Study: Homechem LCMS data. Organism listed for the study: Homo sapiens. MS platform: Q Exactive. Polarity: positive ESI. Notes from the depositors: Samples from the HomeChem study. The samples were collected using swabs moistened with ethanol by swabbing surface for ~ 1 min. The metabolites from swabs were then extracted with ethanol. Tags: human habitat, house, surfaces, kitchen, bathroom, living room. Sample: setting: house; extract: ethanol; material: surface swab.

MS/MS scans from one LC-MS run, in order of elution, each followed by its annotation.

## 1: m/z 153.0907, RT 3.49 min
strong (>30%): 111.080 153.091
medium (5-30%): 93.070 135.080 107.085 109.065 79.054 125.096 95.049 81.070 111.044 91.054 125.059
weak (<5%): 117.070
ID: The ion is C9H13O2+. (p = 1.00).
Fragment ions: 153.091 C9H13O2+ (precursor) | 135.080 C9H11O+ (H2O lost) | 125.096 C8H13O+ (CO lost) | 125.059 C7H9O2+ (C2H4 lost) | 117.070 C9H9+ (2 H2O lost) | 111.080 C7H11O+ (C2H2O lost) | 111.044 C6H7O2+ (C3H6 lost) | 109.065 C7H9O+ (C2H4O lost) | 107.085 C8H11+ (CH2O2 lost) | 95.049 C6H7O+ (C3H6O lost) | 93.070 C7H9+ (C2H4O2 lost) | 91.054 C7H7+ (C2H6O2 lost) | 81.070 C6H9+ (C3H4O2 lost) | 79.054 C6H7+ (C3H6O2 lost)

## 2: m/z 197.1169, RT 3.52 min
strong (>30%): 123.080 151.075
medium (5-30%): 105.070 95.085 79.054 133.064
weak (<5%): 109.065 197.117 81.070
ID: The ion is C11H17O3+. (p = 1.00).
Fragment ions: 197.117 C11H17O3+ (precursor) | 151.075 C9H11O2+ (C2H6O lost) | 133.064 C9H9O+ (C2H8O2 lost) | 123.080 C8H11O+ (C3H6O2 lost) | 105.070 C8H9+ (C3H8O3 lost) | 95.085 C7H11+ | 79.054 C6H7+

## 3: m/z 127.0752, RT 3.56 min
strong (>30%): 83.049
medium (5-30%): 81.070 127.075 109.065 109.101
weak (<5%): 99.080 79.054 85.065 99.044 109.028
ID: The ion is C7H11O2+. (p = 1.00).
Fragment ions: 127.075 C7H11O2+ (precursor) | 109.065 C7H9O+ (H2O lost) | 99.080 C6H11O+ (CO lost) | 83.049 C5H7O+ (C2H4O lost) | 81.070 C6H9+ (CH2O2 lost) | 79.054 C6H7+ (CH4O2 lost)

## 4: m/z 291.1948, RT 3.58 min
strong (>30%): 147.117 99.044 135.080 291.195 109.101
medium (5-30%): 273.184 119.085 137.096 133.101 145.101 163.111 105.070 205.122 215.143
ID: The ion is C18H27O3+. (p = 1.00).
Fragment ions: 291.195 C18H27O3+ (precursor) | 273.184 C18H25O2+ (H2O lost) | 215.143 C15H19O+ (C3H8O2 lost) | 205.122 C13H17O2+ (C5H10O lost) | 163.111 C11H15O+ | 147.117 C11H15+ | 145.101 C11H13+ | 137.096 C9H13O+ | 135.080 C9H11O+ | 119.085 C9H11+ | 109.101 C8H13+ | 105.070 C8H9+ | 99.044 C5H7O2+

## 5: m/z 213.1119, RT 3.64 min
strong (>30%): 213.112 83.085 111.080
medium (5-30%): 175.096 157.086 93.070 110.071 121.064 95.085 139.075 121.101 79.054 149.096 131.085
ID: The ion is C11H17O4+. (p = 0.99).
Fragment ions: 213.112 C11H17O4+ (precursor) | 175.096 C8H15O4+ (C3H2 lost) | 157.086 C8H13O3+ (C3H4O lost) | 149.096 C10H13O+ (CH2O2 + H2O lost) | 139.075 C8H11O2+ (C3H6O2 lost) | 131.085 C10H11+ (CH6O4 lost) | 121.101 C9H13+ (C2H4O4 lost) | 121.064 C8H9O+ (C3H8O3 lost) | 111.080 C7H11O+ | 95.085 C7H11+ | 93.070 C7H9+ | 83.085 C6H11+ | 79.054 C6H7+

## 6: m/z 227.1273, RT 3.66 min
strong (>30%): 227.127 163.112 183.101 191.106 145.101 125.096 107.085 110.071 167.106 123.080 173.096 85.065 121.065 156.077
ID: The ion is C12H19O4+. (p = 1.00).
Fragment ions: 227.127 C12H19O4+ (precursor) | 191.106 C12H15O2+ (2 H2O lost) | 183.101 C10H15O3+ (C2H4O lost) | 173.096 C12H13O+ (3 H2O lost) | 167.106 C10H15O2+ (C2H4O2 lost) | 163.112 C11H15O+ (CH2O2 + H2O lost) | 145.101 C11H13+ (CH6O4 lost) | 125.096 C8H13O+ | 123.080 C8H11O+ | 121.065 C8H9O+ | 107.085 C8H11+ | 85.065 C5H9O+

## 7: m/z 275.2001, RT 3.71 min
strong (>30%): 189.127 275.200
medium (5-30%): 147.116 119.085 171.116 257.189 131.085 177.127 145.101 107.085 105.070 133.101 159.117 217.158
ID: The ion is C18H27O2+. (p = 1.00).
Fragment ions: 275.200 C18H27O2+ (precursor) | 257.189 C18H25O+ (H2O lost) | 217.158 C15H21O+ (C3H6O lost) | 189.127 C13H17O+ (C5H10O lost) | 177.127 C12H17O+ (C6H10O lost) | 171.116 C13H15+ | 159.117 C12H15+ | 147.116 C11H15+ | 145.101 C11H13+ | 131.085 C10H11+ | 119.085 C9H11+ | 107.085 C8H11+ | 105.070 C8H9+

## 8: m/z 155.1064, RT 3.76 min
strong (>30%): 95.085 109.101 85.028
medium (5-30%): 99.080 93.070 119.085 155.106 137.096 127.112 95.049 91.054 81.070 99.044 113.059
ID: The ion is C9H15O2+. (p = 1.00).
Fragment ions: 155.106 C9H15O2+ (precursor) | 137.096 C9H13O+ (H2O lost) | 127.112 C8H15O+ (CO lost) | 119.085 C9H11+ (2 H2O lost) | 113.059 C6H9O2+ (C3H6 lost) | 109.101 C8H13+ (CH2O2 lost) | 99.080 C6H11O+ (C3H4O lost) | 99.044 C5H7O2+ (C4H8 lost) | 95.085 C7H11+ (C2H4O2 lost) | 95.049 C6H7O+ (C3H8O lost) | 93.070 C7H9+ (C2H6O2 lost) | 91.054 C7H7+ (C2H8O2 lost) | 85.028 C4H5O2+ (C5H10 lost) | 81.070 C6H9+ (C3H6O2 lost)

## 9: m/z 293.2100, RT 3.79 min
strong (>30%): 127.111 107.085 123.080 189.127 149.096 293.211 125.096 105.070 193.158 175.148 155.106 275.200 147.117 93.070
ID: The ion is C18H29O3+. (p = 1.00).
Fragment ions: 293.211 C18H29O3+ (precursor) | 275.200 C18H27O2+ (H2O lost) | 193.158 C13H21O+ | 189.127 C13H17O+ | 175.148 C13H19+ | 155.106 C9H15O2+ | 149.096 C10H13O+ | 147.117 C11H15+ | 127.111 C8H15O+ | 125.096 C8H13O+ | 123.080 C8H11O+ | 107.085 C8H11+ | 105.070 C8H9+ | 93.070 C7H9+

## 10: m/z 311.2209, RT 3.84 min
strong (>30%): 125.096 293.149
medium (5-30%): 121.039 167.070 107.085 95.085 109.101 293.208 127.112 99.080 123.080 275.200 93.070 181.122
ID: The ion is C18H31O4+. (p = 1.00).
Fragment ions: 275.200 C18H27O2+ (2 H2O lost) | 181.122 C11H17O2+ | 167.070 C9H11O3+ | 127.112 C8H15O+ | 125.096 C8H13O+ | 123.080 C8H11O+ | 109.101 C8H13+ | 107.085 C8H11+ | 99.080 C6H11O+ | 95.085 C7H11+ | 93.070 C7H9+

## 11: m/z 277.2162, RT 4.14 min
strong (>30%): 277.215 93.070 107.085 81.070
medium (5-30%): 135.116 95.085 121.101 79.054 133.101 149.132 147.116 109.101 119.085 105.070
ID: The ion is C18H29O2+. (p = 1.00).
Fragment ions: 277.215 C18H29O2+ (precursor) | 149.132 C11H17+ | 147.116 C11H15+ | 135.116 C10H15+ | 121.101 C9H13+ | 119.085 C9H11+ | 109.101 C8H13+ | 107.085 C8H11+ | 105.070 C8H9+ | 95.085 C7H11+ | 93.070 C7H9+ | 81.070 C6H9+ | 79.054 C6H7+

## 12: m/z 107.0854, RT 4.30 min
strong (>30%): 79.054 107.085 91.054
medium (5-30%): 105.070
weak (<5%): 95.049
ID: The ion is C8H11+. (p = 1.00).
Fragment ions: 107.085 C8H11+ (precursor) | 91.054 C7H7+ (CH4 lost) | 79.054 C6H7+ (C2H4 lost)

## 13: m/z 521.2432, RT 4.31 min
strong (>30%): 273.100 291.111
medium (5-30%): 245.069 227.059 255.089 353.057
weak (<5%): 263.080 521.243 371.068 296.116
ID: Not annotated.

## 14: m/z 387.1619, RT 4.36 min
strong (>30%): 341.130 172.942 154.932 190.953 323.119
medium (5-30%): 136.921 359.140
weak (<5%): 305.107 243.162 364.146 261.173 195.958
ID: No annotation.

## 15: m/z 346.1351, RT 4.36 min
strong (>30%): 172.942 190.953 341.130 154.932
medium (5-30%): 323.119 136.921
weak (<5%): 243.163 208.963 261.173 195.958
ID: Unknown.

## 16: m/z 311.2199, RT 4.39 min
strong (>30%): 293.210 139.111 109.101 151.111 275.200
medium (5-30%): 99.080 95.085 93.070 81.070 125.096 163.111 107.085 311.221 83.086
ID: The ion is C18H31O4+. (p = 1.00).
Fragment ions: 311.221 C18H31O4+ (precursor) | 293.210 C18H29O3+ (H2O lost) | 275.200 C18H27O2+ (2 H2O lost) | 163.111 C11H15O+ | 151.111 C10H15O+ | 139.111 C9H15O+ | 125.096 C8H13O+ | 109.101 C8H13+ | 107.085 C8H11+ | 99.080 C6H11O+ | 95.085 C7H11+ | 93.070 C7H9+ | 83.086 C6H11+ | 81.070 C6H9+

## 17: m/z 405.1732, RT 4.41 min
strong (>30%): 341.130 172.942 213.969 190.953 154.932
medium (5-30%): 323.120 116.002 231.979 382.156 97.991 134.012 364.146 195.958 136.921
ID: No annotation.

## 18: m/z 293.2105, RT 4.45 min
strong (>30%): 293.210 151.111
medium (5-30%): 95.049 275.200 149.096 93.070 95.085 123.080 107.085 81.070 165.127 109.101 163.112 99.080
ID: The ion is C18H29O3+. (p = 1.00).
Fragment ions: 293.210 C18H29O3+ (precursor) | 275.200 C18H27O2+ (H2O lost) | 165.127 C11H17O+ | 163.112 C11H15O+ | 151.111 C10H15O+ | 149.096 C10H13O+ | 123.080 C8H11O+ | 109.101 C8H13+ | 107.085 C8H11+ | 99.080 C6H11O+ | 95.085 C7H11+ | 95.049 C6H7O+ | 93.070 C7H9+ | 81.070 C6H9+

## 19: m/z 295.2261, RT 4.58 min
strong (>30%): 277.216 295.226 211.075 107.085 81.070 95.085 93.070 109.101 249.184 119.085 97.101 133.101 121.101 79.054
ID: Likely formula C18H30O3 ([M+H]+, ion C18H31O3+). (p = 0.94).
Fragment ions: 295.226 C18H31O3+ (precursor) | 277.216 C18H29O2+ (H2O lost) | 249.184 C16H25O2+ (C2H6O lost) | 121.101 C9H13+ | 119.085 C9H11+ | 109.101 C8H13+ | 107.085 C8H11+ | 97.101 C7H13+ | 95.085 C7H11+ | 93.070 C7H9+ | 81.070 C6H9+ | 79.054 C6H7+

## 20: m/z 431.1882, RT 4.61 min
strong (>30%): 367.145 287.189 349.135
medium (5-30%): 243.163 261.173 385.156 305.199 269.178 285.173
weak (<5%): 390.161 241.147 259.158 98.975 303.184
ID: Not annotated.

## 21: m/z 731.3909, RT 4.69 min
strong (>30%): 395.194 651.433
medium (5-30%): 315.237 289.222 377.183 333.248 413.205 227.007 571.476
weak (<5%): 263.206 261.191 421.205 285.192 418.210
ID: Unassigned.

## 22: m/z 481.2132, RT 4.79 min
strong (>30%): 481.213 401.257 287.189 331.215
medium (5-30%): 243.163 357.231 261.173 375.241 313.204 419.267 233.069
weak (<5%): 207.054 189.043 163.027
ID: Unassigned.

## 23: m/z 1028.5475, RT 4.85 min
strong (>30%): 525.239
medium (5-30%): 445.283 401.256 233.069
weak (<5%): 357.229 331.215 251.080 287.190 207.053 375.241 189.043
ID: No annotation.

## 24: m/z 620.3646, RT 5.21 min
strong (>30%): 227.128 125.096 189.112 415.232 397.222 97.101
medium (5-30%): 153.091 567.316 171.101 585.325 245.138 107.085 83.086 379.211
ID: Ion formula probably C30H54NO12+.
Fragment ions: 585.325 C30H49O11+ (H2O + NH3 lost) | 567.316 C30H47O10+ (2 H2O + NH3 lost) | 415.232 C21H35O8+ | 397.222 C21H33O7+ | 245.138 C12H21O5+ | 227.128 C12H19O4+ | 189.112 C9H17O4+ | 171.101 C9H15O3+ | 153.091 C9H13O2+ | 125.096 C8H13O+ | 107.085 C8H11+ | 97.101 C7H13+ | 83.086 C6H11+

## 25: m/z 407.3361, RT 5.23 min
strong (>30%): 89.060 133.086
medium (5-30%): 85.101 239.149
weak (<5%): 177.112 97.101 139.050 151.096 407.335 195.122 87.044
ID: Tentative: Laureth-5 (C22H46O6, [M+H]+), CCCCCCCCCCCCOCCOCCOCCOCCOCCO, or a close isomer. Branching and double-bond position are not determined by this spectrum.
Fragment ions: 407.335 C22H47O6+ (precursor) | 239.149 C10H23O6+ | 195.122 C8H19O5+ | 151.096 C6H15O4+ | 97.101 C7H13+ | 87.044 C4H7O2+ | 85.101 C6H13+

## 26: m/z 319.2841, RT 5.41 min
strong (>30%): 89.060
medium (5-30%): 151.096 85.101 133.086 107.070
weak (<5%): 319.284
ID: Formula C18H38O4, ion [M+H]+. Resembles Triethylene Glycol Monododecyl Ether (CCCCCCCCCCCCOCCOCCOCCO) but not peak for peak; possibly an isomer. Branching and double-bond position are not determined by this spectrum.
Fragment ions: 319.284 C18H39O4+ (precursor) | 151.096 C6H15O4+ | 107.070 C4H11O3+ | 85.101 C6H13+

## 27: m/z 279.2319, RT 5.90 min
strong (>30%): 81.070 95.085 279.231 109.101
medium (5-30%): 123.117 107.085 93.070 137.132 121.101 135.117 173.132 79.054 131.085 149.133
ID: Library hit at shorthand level: FA 18:3 | C18H30O2 | [M+H]+.
Fragment ions: 279.231 C18H31O2+ (precursor) | 149.133 C11H17+ | 137.132 C10H17+ | 135.117 C10H15+ | 131.085 C10H11+ | 123.117 C9H15+ | 121.101 C9H13+ | 109.101 C8H13+ | 107.085 C8H11+ | 95.085 C7H11+ | 93.070 C7H9+ | 81.070 C6H9+ | 79.054 C6H7+

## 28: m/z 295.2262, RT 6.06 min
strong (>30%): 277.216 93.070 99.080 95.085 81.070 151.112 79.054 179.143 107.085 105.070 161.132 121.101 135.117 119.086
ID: The ion is C18H31O3+. (p = 1.00).
Fragment ions: 277.216 C18H29O2+ (H2O lost) | 179.143 C12H19O+ | 161.132 C12H17+ | 151.112 C10H15O+ | 135.117 C10H15+ | 121.101 C9H13+ | 119.086 C9H11+ | 107.085 C8H11+ | 105.070 C8H9+ | 99.080 C6H11O+ | 95.085 C7H11+ | 93.070 C7H9+ | 81.070 C6H9+ | 79.054 C6H7+

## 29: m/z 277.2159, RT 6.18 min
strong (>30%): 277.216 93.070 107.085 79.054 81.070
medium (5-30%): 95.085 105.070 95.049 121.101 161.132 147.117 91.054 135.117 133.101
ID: The ion is C18H29O2+. Possibly formed in the source. (p = 1.00).
Fragment ions: 277.216 C18H29O2+ (precursor) | 161.132 C12H17+ | 147.117 C11H15+ | 135.117 C10H15+ | 121.101 C9H13+ | 107.085 C8H11+ | 105.070 C8H9+ | 95.085 C7H11+ | 95.049 C6H7O+ | 93.070 C7H9+ | 91.054 C7H7+ | 81.070 C6H9+ | 79.054 C6H7+

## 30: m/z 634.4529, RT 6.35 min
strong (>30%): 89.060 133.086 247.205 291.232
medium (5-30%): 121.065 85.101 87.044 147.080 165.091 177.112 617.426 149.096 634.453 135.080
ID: Putatively Nonoxynol-9 (C33H60O10, [M+NH4]+): CCCCCCCCCc1ccc(OCCOCCOCCOCCOCCOCCOCCOCCOCCO)cc1.
Fragment ions: 634.453 C33H64NO10+ (precursor) | 617.426 C33H61O10+ (NH3 lost) | 291.232 C19H31O2+ (*CCOCCOc1ccc(CCCCCCCCC)cc1) | 247.205 C17H27O+ (*CCOc1ccc(CCCCCCCCC)cc1) | 177.112 C8H17O4+ (*CCOCCOCCOCCO) | 165.091 C10H13O2+ | 149.096 C10H13O+ | 147.080 C10H11O+ | 135.080 C9H11O+ | 121.065 C8H9O+ | 89.060 C4H9O2+ (*CCOCCO) | 87.044 C4H7O2+ | 85.101 C6H13+ (*CCCCCC)

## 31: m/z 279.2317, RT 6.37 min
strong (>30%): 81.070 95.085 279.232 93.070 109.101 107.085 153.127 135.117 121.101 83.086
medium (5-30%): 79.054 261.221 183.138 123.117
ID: The ion is C18H31O2+. (p = 1.00).
Fragment ions: 279.232 C18H31O2+ (precursor) | 261.221 C18H29O+ (H2O lost) | 183.138 C11H19O2+ (C7H12 lost) | 153.127 C10H17O+ | 135.117 C10H15+ | 123.117 C9H15+ | 121.101 C9H13+ | 109.101 C8H13+ | 107.085 C8H11+ | 95.085 C7H11+ | 93.070 C7H9+ | 83.086 C6H11+ | 81.070 C6H9+ | 79.054 C6H7+

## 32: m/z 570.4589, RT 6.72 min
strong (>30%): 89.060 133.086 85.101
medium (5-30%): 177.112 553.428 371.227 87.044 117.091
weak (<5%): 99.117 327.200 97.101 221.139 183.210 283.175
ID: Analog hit: Polidocanol | CCCCCCCCCCCCOCCOCCOCCOCCOCCOCCOCCOCCOCCO | [M+NH4]+ | delta -30.0106 | -CH2O. Formula C29H60O9, [M+NH4]+. The scaffold is a hypothesis.
Fragment ions: 371.227 C16H35O9+ | 327.200 C14H31O8+ | 283.175 C12H27O7+ | 221.139 C10H21O5+ | 183.210 C13H27+ | 177.112 C8H17O4+ | 117.091 C6H13O2+ | 99.117 C7H15+ | 97.101 C7H13+ | 89.060 C4H9O2+ | 87.044 C4H7O2+ | 85.101 C6H13+

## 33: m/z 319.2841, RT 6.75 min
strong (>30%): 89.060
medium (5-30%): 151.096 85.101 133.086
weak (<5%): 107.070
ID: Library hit: Triethylene Glycol Monododecyl Ether; C18H38O4; [M+H]+; CCCCCCCCCCCCOCCOCCOCCO. Chain, branch and double-bond positions are not determined.
Fragment ions: 151.096 C6H15O4+ | 107.070 C4H11O3+ | 85.101 C6H13+

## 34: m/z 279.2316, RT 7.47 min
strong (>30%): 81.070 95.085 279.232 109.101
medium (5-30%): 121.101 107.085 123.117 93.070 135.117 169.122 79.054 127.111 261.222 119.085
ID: The ion is C18H31O2+. (p = 1.00).
Fragment ions: 279.232 C18H31O2+ (precursor) | 261.222 C18H29O+ (H2O lost) | 169.122 C10H17O2+ | 135.117 C10H15+ | 127.111 C8H15O+ | 123.117 C9H15+ | 121.101 C9H13+ | 119.085 C9H11+ | 109.101 C8H13+ | 107.085 C8H11+ | 95.085 C7H11+ | 93.070 C7H9+ | 81.070 C6H9+ | 79.054 C6H7+
